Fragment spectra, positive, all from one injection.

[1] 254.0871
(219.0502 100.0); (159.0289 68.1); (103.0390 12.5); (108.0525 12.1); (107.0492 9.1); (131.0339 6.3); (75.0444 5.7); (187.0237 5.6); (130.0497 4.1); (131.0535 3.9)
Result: C8H16NO8+; most likely C8H12O8 as [M+NH4]+. No structure assigned. Observed at 34 s.
Ranked candidates for C8H12O8 [M+NH4]+: 0.13 COC(=O)C(O)C(O)(C(=O)OC)C(=O)OC (in silico); 0.09 COC(=O)C(O)C(O)(CC(=O)O)C(=O)OC; 0.78 not listed
Fragment ions: 75.0444 C3H7O2+; 103.0390 C4H7O3+; 107.0492 C7H7O+; 131.0339 C5H7O4+; 159.0289 C6H7O5+ (loss of C2H9NO3); 187.0237 C7H7O6+ (loss of CH9NO2); 219.0502 C8H11O7+ (loss of H2O + NH3)

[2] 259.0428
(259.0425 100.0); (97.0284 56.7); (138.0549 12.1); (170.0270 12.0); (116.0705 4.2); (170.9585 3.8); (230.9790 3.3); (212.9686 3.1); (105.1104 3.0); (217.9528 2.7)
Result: C8H12NaO8+; most likely C8H12O8 as [M+Na]+. No structure assigned. Another ion of the same compound would help confirm this. Observed at 34 s.
Fragment ions: 97.0284 C5H5O2+; 259.0425 precursor

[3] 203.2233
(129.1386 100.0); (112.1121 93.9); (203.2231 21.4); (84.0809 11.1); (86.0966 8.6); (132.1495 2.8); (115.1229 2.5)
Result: [M+H]+ of C10H26N4: Spermine, NCCCNCCCCNCCCN. Likely class: Organonitrogen compounds. Observed at 55 s.
Ranked candidates for C10H26N4 [M+H]+: 0.92 Spermine, NCCCNCCCCNCCCN; 0.08 not listed
Fragment ions: 84.0809 C5H10N+; 86.0966 C5H12N+; 129.1386 C7H17N2+ from *CCCCNCCCN; 203.2231 precursor

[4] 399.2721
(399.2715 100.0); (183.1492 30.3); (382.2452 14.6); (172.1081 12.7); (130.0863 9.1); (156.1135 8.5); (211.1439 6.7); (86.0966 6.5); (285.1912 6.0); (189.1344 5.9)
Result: C18H35N6O4+; most likely C18H34N6O4 as [M+H]+. No structure assigned. Observed at 56 s.
Fragment ions: 86.0966 C5H12N+; 130.0863 C6H12NO2+; 156.1135 C7H14N3O+; 172.1081 C7H14N3O2+; 183.1492 C10H19N2O+; 189.1344 C7H17N4O2+; 211.1439 C11H19N2O2+; 285.1912 C13H25N4O3+; 382.2452 C18H32N5O4+ (loss of NH3); 399.2715 precursor

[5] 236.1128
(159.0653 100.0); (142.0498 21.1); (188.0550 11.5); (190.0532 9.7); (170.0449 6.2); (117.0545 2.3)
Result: Composition C9H18NO6+; not identified further. Likely class: Glycerolipids. Observed at 61 s.
Fragment ions: 159.0653 C7H11O4+ (loss of C2H7NO2); 170.0449 C7H8NO4+ (loss of C2H10O2); 188.0550 C7H10NO5+ (loss of C2H8O)

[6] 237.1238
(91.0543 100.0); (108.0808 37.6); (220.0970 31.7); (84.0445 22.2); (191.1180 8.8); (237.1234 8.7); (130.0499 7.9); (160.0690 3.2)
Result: C12H17N2O3+; most likely C12H16N2O3 as [M+H]+. No structure assigned. Observed at 71 s.
Ranked candidates for C12H16N2O3 [M+H]+: 0.22 2-amino-5-(benzylamino)-5-oxopentanoic acid, NC(CCC(=O)NCc1ccccc1)C(=O)O (in silico); 0.78 not listed
Fragment ions: 84.0445 C4H6NO+; 91.0543 C7H7+; 108.0808 C7H10N+; 130.0499 C5H8NO3+; 191.1180 C11H15N2O+ (loss of CH2O2); 220.0970 C12H14NO3+ (loss of NH3); 237.1234 precursor

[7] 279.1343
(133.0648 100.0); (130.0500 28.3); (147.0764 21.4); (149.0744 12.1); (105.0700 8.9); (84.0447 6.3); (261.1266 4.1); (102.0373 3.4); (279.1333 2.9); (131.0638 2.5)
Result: C14H19N2O4+; most likely C14H18N2O4 as [M+H]+. No structure assigned. Likely class: Carboxylic acids and derivatives. Observed at 86 s.
Ranked candidates for C14H18N2O4 [M+H]+: 0.08 NC(=O)CCC(NCC=Cc1ccc(O)cc1)C(=O)O (in silico); 0.05 NC(CCC(=O)NC1CCOc2ccccc21)C(=O)O (in silico); 0.87 not listed
Fragment ions: 84.0447 C4H6NO+; 105.0700 C8H9+; 130.0500 C5H8NO3+; 133.0648 C9H9O+; 147.0764 C5H11N2O3+; 279.1333 precursor

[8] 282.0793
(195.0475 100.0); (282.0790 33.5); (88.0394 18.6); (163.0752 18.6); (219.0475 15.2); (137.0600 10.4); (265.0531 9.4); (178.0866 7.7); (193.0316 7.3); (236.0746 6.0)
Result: Ion formula probably C13H16NO4S+. Observed at 96 s.
Fragment ions: 88.0394 C3H6NO2+; 137.0600 C8H9O2+; 163.0752 C10H11O2+; 178.0866 C10H12NO2+; 193.0316 C10H9O2S+ (loss of C3H7NO2); 195.0475 C10H11O2S+ (loss of C3H5NO2); 219.0475 C12H11O2S+ (loss of CH5NO2); 236.0746 C12H14NO2S+ (loss of CH2O2); 265.0531 C13H13O4S+ (loss of NH3); 282.0790 precursor

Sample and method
Source: Cucumis melo
Mass spectrometer: q-exactive
Study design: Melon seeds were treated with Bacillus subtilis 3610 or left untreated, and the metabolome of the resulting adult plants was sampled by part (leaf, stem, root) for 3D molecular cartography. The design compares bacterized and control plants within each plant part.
Treatment: untreated seeds (control)
Time: 45 days plant
Material: stem
Title: Bacterized plants 2 - control and 3610
Keywords: Bacillus, melon
Accession: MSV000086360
